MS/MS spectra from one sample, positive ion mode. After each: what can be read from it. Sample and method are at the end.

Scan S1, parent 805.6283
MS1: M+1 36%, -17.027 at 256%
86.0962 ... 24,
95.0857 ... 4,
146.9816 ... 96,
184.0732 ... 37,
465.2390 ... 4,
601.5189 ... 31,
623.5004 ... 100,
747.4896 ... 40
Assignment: Not annotated. Retention 11.4 min. Collision energy 30.

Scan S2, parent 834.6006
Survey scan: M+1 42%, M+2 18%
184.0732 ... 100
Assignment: Lipid PC 40:6 (C48H84NO8P, [M+H]+); chains and positions are not fixed. Retention 11.4 min. Collision energy 30.
Peaks: 184.0732 C5H15NO4P+

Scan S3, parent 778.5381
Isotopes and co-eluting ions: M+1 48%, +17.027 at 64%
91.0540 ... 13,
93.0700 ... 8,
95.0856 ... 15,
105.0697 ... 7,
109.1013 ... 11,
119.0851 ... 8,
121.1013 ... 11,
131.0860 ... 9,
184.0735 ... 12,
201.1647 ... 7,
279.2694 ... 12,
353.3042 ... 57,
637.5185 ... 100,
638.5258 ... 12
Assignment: The ion is C44H77NO8P+. Retention 11.4 min. Collision energy 30.
Peaks: 91.0540 C7H7+ | 93.0700 C7H9+ | 95.0856 C7H11+ | 105.0697 C8H9+ | 109.1013 C8H13+ | 119.0851 C9H11+ | 121.1013 C9H13+ | 131.0860 C10H11+ | 184.0735 C5H15NO4P+ | 353.3042 C22H41O3+ | 637.5185 C42H69O4+ | 638.5258 C38H73NO4P+

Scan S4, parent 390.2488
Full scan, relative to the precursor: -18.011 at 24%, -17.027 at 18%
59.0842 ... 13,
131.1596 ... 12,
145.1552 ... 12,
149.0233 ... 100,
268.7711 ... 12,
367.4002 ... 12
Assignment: Unknown. Retention 11.5 min. Collision energy 30.

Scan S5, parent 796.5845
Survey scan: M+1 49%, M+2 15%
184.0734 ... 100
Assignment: Ion formula probably C45H83NO8P+. Retention 11.4 min. Collision energy 30.
Peaks: 184.0734 C5H15NO4P+

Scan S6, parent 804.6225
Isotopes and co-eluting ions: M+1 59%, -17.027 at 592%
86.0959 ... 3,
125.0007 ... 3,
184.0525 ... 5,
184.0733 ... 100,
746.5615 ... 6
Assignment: No confident match or formula. Retention 11.4 min. Collision energy 30.

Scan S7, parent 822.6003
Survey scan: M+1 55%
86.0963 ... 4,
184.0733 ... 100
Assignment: Ion formula probably C47H85NO8P+. Retention 11.5 min. Collision energy 30.
Peaks: 184.0733 C5H15NO4P+

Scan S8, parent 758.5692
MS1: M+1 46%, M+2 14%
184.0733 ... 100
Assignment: Lipid PC 34:2 (C42H80NO8P, [M+H]+); chains and positions are not fixed. Retention 11.4 min. Collision energy 30.
Peaks: 184.0733 C5H15NO4P+

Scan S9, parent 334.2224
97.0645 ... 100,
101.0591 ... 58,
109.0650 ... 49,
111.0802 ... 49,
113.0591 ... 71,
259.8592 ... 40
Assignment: The ion is C16H32NO6+. Retention 11.5 min. Collision energy 30.
Peaks: 97.0645 C6H9O+ | 101.0591 C5H9O2+ | 109.0650 C7H9O+ | 111.0802 C7H11O+ | 113.0591 C6H9O2+

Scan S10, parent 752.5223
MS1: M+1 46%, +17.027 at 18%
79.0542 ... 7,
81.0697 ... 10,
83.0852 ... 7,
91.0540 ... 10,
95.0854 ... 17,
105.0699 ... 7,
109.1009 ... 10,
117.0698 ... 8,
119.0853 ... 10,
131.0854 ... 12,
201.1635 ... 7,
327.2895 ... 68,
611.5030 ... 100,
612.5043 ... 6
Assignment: PE 37:5, C42H74NO8P, [M+H]+; phosphatidylethanolamine by its class-specific fragments. Retention 11.4 min. Collision energy 30.
Peaks: 79.0542 C6H7+ | 81.0697 C6H9+ | 83.0852 C6H11+ | 91.0540 C7H7+ | 95.0854 C7H11+ | 105.0699 C8H9+ | 109.1009 C8H13+ | 117.0698 C9H9+ | 119.0853 C9H11+ | 131.0854 C10H11+ | 201.1635 C15H21+ | 327.2895 C20H39O3+ | 611.5030 C40H67O4+

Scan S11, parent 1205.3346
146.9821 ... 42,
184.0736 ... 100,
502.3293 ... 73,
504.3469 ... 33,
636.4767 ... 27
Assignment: Not annotated. Retention 11.4 min. Collision energy 30.

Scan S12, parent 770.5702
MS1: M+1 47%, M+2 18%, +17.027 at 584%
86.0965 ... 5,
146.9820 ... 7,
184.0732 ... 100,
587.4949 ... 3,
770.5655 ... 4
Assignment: C43H81NO8P+; most likely C43H80NO8P as [M+H]+. No structure assigned. Class: Glycerophospholipids. Retention 11.4 min. Collision energy 30.
Peaks: 86.0965 C5H12N+ | 184.0732 C5H15NO4P+ | 770.5655 C43H81NO8P+ (precursor)

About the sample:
Instrument: Thermo Orbitrap ID-X Tribrid
Sample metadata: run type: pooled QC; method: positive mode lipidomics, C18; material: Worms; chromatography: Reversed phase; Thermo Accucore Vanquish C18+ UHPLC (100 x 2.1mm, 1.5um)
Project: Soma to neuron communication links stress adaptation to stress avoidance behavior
